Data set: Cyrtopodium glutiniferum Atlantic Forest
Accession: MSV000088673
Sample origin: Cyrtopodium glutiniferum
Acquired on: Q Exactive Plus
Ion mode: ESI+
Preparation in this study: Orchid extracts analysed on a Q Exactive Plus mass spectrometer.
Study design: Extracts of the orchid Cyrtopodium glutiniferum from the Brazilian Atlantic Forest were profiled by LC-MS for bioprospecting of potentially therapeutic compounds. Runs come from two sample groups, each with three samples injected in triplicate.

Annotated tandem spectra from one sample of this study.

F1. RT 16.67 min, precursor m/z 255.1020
55.0550	3	C4H7+
57.0706	6	C4H9+
67.0549	5	C5H7+
69.0706	3	C5H9+
81.0705	7	C6H9+
83.0861	2
93.0705	6	C7H9+
95.0862	8
97.0654	2	C6H9O+
98.9848	2
107.0860	3	C8H11+
109.1018	7
121.1014	6
135.0917	2
135.1172	5
169.1012	2	C13H13+ (loss of C3H2O3)
178.0783	6	C14H10+•
179.0860	17	C14H11+ (loss of C2H4O3)
182.0735	7	C13H10O+•
195.0807	2	C14H11O+ (loss of C2H4O2)
197.0968	34	C14H13O+ (loss of C2H2O2)
198.1001	5
207.0808	21	C15H11O+ (loss of CH4O2)
219.1142	2
237.1253	3
237.1492	5
237.1853	6
255.1023	100	C16H15O3+ precursor
Ion formula C16H15O3+; adduct and structure open.

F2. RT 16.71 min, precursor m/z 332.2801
60.0452	7	C2H6NO+
69.0338	5	C4H5O+
88.0765	52	C4H10NO+
93.0705	7	C7H9+
98.9847	26
106.0503	34	C3H8NO3+
106.0869	100	C4H12NO2+
109.1021	8	C8H13+
121.1014	8	C9H13+
135.0037	11
167.0712	10
181.0667	6
218.9419	6
226.0631	5
241.0867	22
251.2014	9	C16H27O2+ (loss of C2H11NO2)
269.0824	11
273.1118	10
301.1070	10
314.2355	12
314.2699	56	C18H36NO3+ (loss of H2O)
315.1565	5
315.1956	7
315.2348	7
315.2717	12
317.1029	7
318.1086	11
332.2807	18	C18H38NO4+ precursor
Ion formula C18H38NO4+; adduct and structure open.

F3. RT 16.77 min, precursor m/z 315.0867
57.0343	2	C3H5O+
81.0706	2	C6H9+
181.0647	2
184.0525	3
198.0690	2
201.0551	6	C12H9O3+
212.0479	6	C13H8O3+•
226.0632	7	C14H10O3+•
229.0501	14	C13H9O4+ (loss of C4H6O2)
240.0418	11
241.0490	5
242.0559	2
244.0734	2
254.0582	11	C15H10O4+•
257.0454	29	C14H9O5+ (loss of C3H6O)
258.0505	6
259.0981	3	C15H15O4+ (loss of C2O2)
268.0377	6	C15H8O5+•
269.0438	3
269.0821	2	C16H13O4+ (loss of CH2O2)
272.0687	15	C15H12O5+•
273.0741	5
273.1014	2
286.0484	2
287.0930	12	C16H15O5+ (loss of CO)
300.0633	7
301.0685	3
315.0874	100	C17H15O6+ precursor
Ion formula C17H15O6+; adduct and structure open.

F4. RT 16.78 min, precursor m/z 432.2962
56.0504	13	C3H6N+
67.0551	2
74.0609	50	C3H8NO+
79.0549	4
81.0704	3
89.0604	4	C4H9O2+
93.0706	2
95.0863	7	C7H11+
102.0557	44	C4H8NO2+
107.0856	5	C8H11+
113.0967	4
120.0661	100	C4H10NO3+
121.0696	5
165.1277	4
277.2180	7
284.1857	4
295.2268	4
304.1758	6
378.2661	11	C22H36NO4+ (loss of 3 H2O)
396.2759	30	C22H38NO5+ (loss of 2 H2O)
397.2792	9
414.2866	18	C22H40NO6+ (loss of H2O)
415.2893	4
432.2964	16	C22H42NO7+ precursor
Likely formula C22H41NO7 ([M+H]+, ion C22H42NO7+). Class: Carboxylic acids and derivatives.

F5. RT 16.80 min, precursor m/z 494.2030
85.0293	10	C4H5O2+
91.0551	3
97.0287	4
105.0188	5	C3H5O4+
105.0706	66	C8H9+
106.0738	7
127.0396	8	C6H7O3+
137.0601	7	C8H9O2+
145.0498	3
151.0759	27	C9H11O2+
229.1231	100	C15H17O2+
230.1262	18
253.1226	13	C17H17O2+
271.1332	11
295.1332	7
337.1437	5
441.1534	4
Likely formula C24H28O10 ([M+NH4]+, ion C24H32NO10+). Class: Stilbenes.

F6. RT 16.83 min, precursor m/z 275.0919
67.0549	23	C5H7+
79.0549	27	C6H7+
81.0706	28	C6H9+
91.0552	46	C7H7+
93.0708	38	C7H9+
95.0862	30	C7H11+
99.0084	27	C4H3O3+
105.0706	57	C8H9+
107.0859	33	C8H11+
113.0239	41	C5H5O3+
117.0703	25	C9H9+
119.0863	49	C9H11+
131.0858	25	C10H11+
133.1016	62
137.0602	27	C8H9O2+
145.0652	76	C10H9O+
145.1015	26	C11H13+
147.1175	29
151.0760	24	C9H11O2+
159.1172	27	C12H15+
169.0654	22	C12H9O+
197.0603	34	C13H9O2+ (loss of C2H6O3)
215.0703	43
225.0556	26	C14H9O3+ (loss of CH6O2)
229.0865	35	C14H13O3+ (loss of CH2O2)
257.0818	29	C15H13O4+ (loss of H2O)
257.1903	28
275.0923	100	C15H15O5+ precursor
Ion formula C15H15O5+; adduct and structure open.

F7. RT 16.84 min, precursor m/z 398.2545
60.0454	60	C2H6NO+
67.0549	10	C5H7+
69.0707	11	C5H9+
79.0551	15	C6H7+
81.0705	19	C6H9+
88.0401	19	C3H6NO2+
91.0548	9	C7H7+
93.0704	9	C7H9+
95.0861	27	C7H11+
102.0559	6	C4H8NO2+
105.0705	9	C8H9+
106.0505	100	C3H8NO3+
107.0861	8	C8H11+
109.1018	10	C8H13+
119.0863	7	C9H11+
120.0660	6	C4H10NO3+
125.0964	5	C8H13O+
131.0859	6	C10H11+
147.1170	5	C11H15+
159.1167	7	C12H15+
260.1506	8	C12H22NO5+
275.2012	19	C18H27O2+
288.7468	5
293.2106	6
323.2051	6
362.2312	17
380.2430	48
398.2552	25	C21H36NO6+ precursor
Ion formula C21H36NO6+; adduct and structure open.

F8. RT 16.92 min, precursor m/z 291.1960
67.0550	14	C5H7+
69.0708	11	C5H9+
79.0551	14	C6H7+
81.0707	20	C6H9+
91.0549	13	C7H7+
93.0705	20	C7H9+
95.0498	12	C6H7O+
95.0864	19	C7H11+
98.9848	8
105.0706	15	C8H9+
107.0498	55	C7H7O+
107.0863	13	C8H11+
109.0652	8	C7H9O+
119.0864	14	C9H11+
121.0653	12	C8H9O+
121.1014	7	C9H13+
123.0812	9	C8H11O+
131.0860	14	C10H11+
133.1018	8	C10H13+
135.0812	13	C9H11O+
145.1013	9	C11H13+
149.0965	33	C10H13O+
161.0963	10	C11H13O+
235.1339	9
255.1755	8	C18H23O+ (loss of 2 H2O)
273.1856	42	C18H25O2+ (loss of H2O)
274.1888	10
291.1961	100	C18H27O3+ precursor
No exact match. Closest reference: FA 18:4;O ([M+H]+ 293.2111), shifted by -2.0157 (-H2). Likely C18H26O3, observed as [M+H]+. Reads as two fewer hydrogens (one more ring or double bond). The scaffold is a hypothesis.

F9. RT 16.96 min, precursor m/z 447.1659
52.9082	3
69.0342	17	C4H5O+
75.9670	3
81.0342	15	C5H5O+
85.0291	6	C4H5O2+
90.0556	13
95.0865	3
97.0290	7	C5H5O2+
99.0448	4
106.0507	4
109.0290	17	C6H5O2+
127.0393	16	C6H7O3+
145.0497	4
187.0605	19	C8H11O5+
197.0952	4
211.0751	6
225.0911	6
243.1021	100	C15H15O3+
244.1057	24
267.1028	26	C17H15O3+
277.2160	3
284.1860	4
309.1128	11	C19H17O4+
333.1135	15	C21H17O4+
351.1240	7	C21H19O5+ (loss of C2H8O4)
366.2668	5
384.2759	16
Likely formula C23H26O9 ([M+H]+, ion C23H27O9+).

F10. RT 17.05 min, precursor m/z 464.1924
69.0344	11	C4H5O+
81.0342	15	C5H5O+
85.0292	7	C4H5O2+
97.0291	6	C5H5O2+
99.0449	4	C5H7O2+
103.0397	5	C4H7O3+
108.0449	4
109.0293	15	C6H5O2+
127.0394	12	C6H7O3+
145.0499	4
187.0606	14	C8H11O5+
197.0974	4	C14H13O+
205.0715	5	C8H13O6+
211.0763	7	C14H11O2+
225.0906	8
243.0505	4	C10H11O7+
243.1023	100	C15H15O3+
244.1064	14
245.0632	13
255.1023	2
267.1024	22	C17H15O3+
268.1057	6
309.1136	11
333.1125	12
351.1234	14
352.1263	4
393.1352	4
Likely formula C23H26O9 ([M+NH4]+, ion C23H30NO9+).

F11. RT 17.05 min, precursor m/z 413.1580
120.0660	2
201.0522	4	C10H10NaO3+
216.0763	48	C11H13NaO3+•
217.0799	6
396.2755	2
413.1581	100	C21H26NaO7+ precursor
Likely formula C21H26O7 ([M+Na]+, ion C21H26NaO7+).
Candidates for C21H26O7 [M+Na]+, with the chance of each: C=CCc1cc(OC)c(OC(CO)C(O)c2ccc(O)c(OC)c2)c(OC)c1 (in silico): 0.07; C=CCc1cc(OC)c(OC(C)C(O)c2cc(O)c(O)c(OC)c2)c(OC)c1 (in silico): 0.06; not listed: 0.87

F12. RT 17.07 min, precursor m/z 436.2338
105.0708	6	C8H9+
118.0417	5
133.0650	10	C9H9O+
149.0237	10	C8H5O3+
150.0679	3
165.0917	6	C10H13O2+
179.0708	3
193.0865	100	C11H13O3+
194.0900	14
355.1544	3
418.2622	3
Likely formula C23H30O7 ([M+NH4]+, ion C23H34NO7+).
Candidates for C23H30O7 [M+NH4]+, with the chance of each: C=CCc1cc(OC)c(OC(C)C(O)c2cc(OC)c(OC)c(OC)c2)c(OC)c1: 0.25; C=CCc1cc(OC)c(OC(C)C(OC)c2cc(OC)c(O)c(OC)c2)c(OC)c1 (in silico): 0.09; not listed: 0.66

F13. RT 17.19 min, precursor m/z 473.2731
70.0777	1
128.9675	1
170.1005	1
185.0432	2	C6H10NaO5+
203.0536	7	C6H12NaO6+
211.7684	1
239.9541	1
311.2204	17	C16H32NaO4+
312.2224	2
473.2741	100	C22H42NaO9+ precursor
Likely formula C22H42O9 ([M+Na]+, ion C22H42NaO9+).

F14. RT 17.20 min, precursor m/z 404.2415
56.0504	3	C3H6N+
74.0609	17	C3H8NO+
95.0865	3	C7H11+
102.0559	15	C4H8NO2+
120.0661	34	C4H10NO3+
162.8076	2
169.2073	2
315.1942	13	C18H28NaO3+ (loss of C3H7NO2)
322.7459	2
368.2809	11
386.2318	53	C21H33NNaO4+ (loss of H2O)
386.2816	5
387.2314	9
404.2422	100	C21H35NNaO5+ precursor
Likely formula C21H35NO5 ([M+Na]+, ion C21H35NNaO5+).

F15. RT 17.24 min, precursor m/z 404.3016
55.0551	2
56.0503	11	C3H6N+
67.0551	3
69.0707	9	C5H9+
74.0609	57	C3H8NO+
81.0708	3
83.0861	8	C6H11+
95.0861	11	C7H11+
97.1020	2
102.0557	46	C4H8NO2+
109.1020	5	C8H13+
120.0661	100	C4H10NO3+
121.0697	4
121.1019	2
312.2163	3
330.2276	3
334.1460	2
342.2643	3
368.2804	39	C21H38NO4+ (loss of 2 H2O)
369.2822	11
386.2321	2
386.2902	15
387.2931	3
Likely formula C21H41NO6 ([M+H]+, ion C21H42NO6+).

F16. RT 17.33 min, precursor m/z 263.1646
71.0500	5	C4H7O+
79.0550	6	C6H7+
81.0343	6	C5H5O+
81.0705	7	C6H9+
83.0496	5	C5H7O+
91.0547	5	C7H7+
93.0705	8	C7H9+
95.0861	15	C7H11+
105.0703	6	C8H9+
107.0863	8	C8H11+
110.0604	5
111.0447	18	C6H7O2+
117.0702	6	C9H9+
119.0862	15	C9H11+
121.0652	5	C8H9O+
123.0809	5	C8H11O+
131.0855	5	C10H11+
133.1017	9	C10H13+
135.1169	6	C10H15+
143.0856	4	C11H11+
147.0805	6	C10H11O+
161.0971	7	C11H13O+
189.0921	8	C12H13O2+ (loss of C4H10O)
203.1628	17
207.1020	6	C12H15O3+ (loss of C4H8)
226.7970	5
245.1548	15	C16H21O2+ (loss of H2O)
263.1648	100	C16H23O3+ precursor
Ion formula C16H23O3+; adduct and structure open.

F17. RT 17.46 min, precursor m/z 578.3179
67.0550	14	C5H7+
69.0345	3
79.0552	4
81.0344	3
81.0704	15	C6H9+
85.0293	6	C4H5O2+
93.0706	22	C7H9+
95.0862	44	C7H11+
97.1018	4
107.0862	6	C8H11+
109.0285	5	C6H5O2+
109.1018	5	C8H13+
119.0864	3
121.1015	20	C9H13+
127.0393	7	C6H7O3+
133.1014	7	C10H13+
135.1172	13	C10H15+
139.1121	8	C9H15O+
149.1326	4	C11H17+
203.1284	4	C10H19O4+
259.2054	7
277.2168	53	C18H29O2+
278.2205	12
295.1950	5
295.2274	100	C18H31O3+
296.2303	27
337.7577	3
543.2800	18
Likely formula C27H44O12 ([M+NH4]+, ion C27H48NO12+).

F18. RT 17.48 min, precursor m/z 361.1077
69.0343	16	C4H5O+
155.0711	3
262.0997	1
273.0891	1
289.0858	2
290.0944	5
291.0989	2
301.0872	4	C20H13O3+ (loss of C2H4O2)
302.0928	2
317.0809	4
318.0894	10	C20H14O4+•
319.0927	3
328.0737	2
329.0818	4	C21H13O4+ (loss of CH4O)
330.0854	2
345.1548	4
346.0845	56	C21H14O5+•
347.0881	15
361.1079	100	C22H17O5+ precursor
Ion formula C22H17O5+; adduct and structure open.
Candidates for C22H16O5 [M+H]+, with the chance of each: latinone, COC1=CC(=O)c2cc(-c3ccccc3)c3cc(O)c(OC)cc3c2C1=O: 0.12; COc1ccc(C=C2c3cccc(O)c3C(=O)c3c(O)cccc32)cc1O: 0.04; not listed: 0.84

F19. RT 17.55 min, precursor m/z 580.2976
69.0343	95	C4H5O+
70.0376	3
87.0446	13	C4H7O2+
155.0706	29	C8H11O3+
173.0805	9
191.0916	4	C8H15O5+
241.1055	5
259.1185	19	C12H19O6+
277.1281	5
345.1557	29	C16H25O8+
363.1667	16	C16H27O9+
431.1929	9	C20H31O10+
449.2003	14
450.2049	3
503.0619	3
535.2416	8	C24H39O13+ (loss of C2H7N)
573.0144	3
580.2971	100	C26H46NO13+ precursor
Likely formula C26H42O13 ([M+NH4]+, ion C26H46NO13+). Class: Carboxylic acids and derivatives.
Candidates for C26H42O13 [M+NH4]+, with the chance of each: CCOC(=O)CC(C)OC(=O)CC(C)OC(=O)CC(C)OC(=O)CC(C)OC(=O)CC(C)OC(=O)CC(C)O (in silico): 0.22; not listed: 0.78

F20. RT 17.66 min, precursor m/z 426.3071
59.0500	7	C3H7O+
101.0604	100	C5H9O2+
102.0636	3
159.1024	2
177.1130	3
409.2803	13
410.2847	2
Likely formula C20H40O8 ([M+NH4]+, ion C20H44NO8+). Class: Carboxylic acids and derivatives.
Candidates for C20H40O8 [M+NH4]+, with the chance of each: CC(=O)OCC(C)OCC(C)OCC(C)OCC(C)OCC(C)OCC(C)O (in silico): 0.11; CC(=O)OC(C)COC(C)COC(C)COC(C)COC(C)COC(C)CO (in silico): 0.03; not listed: 0.86
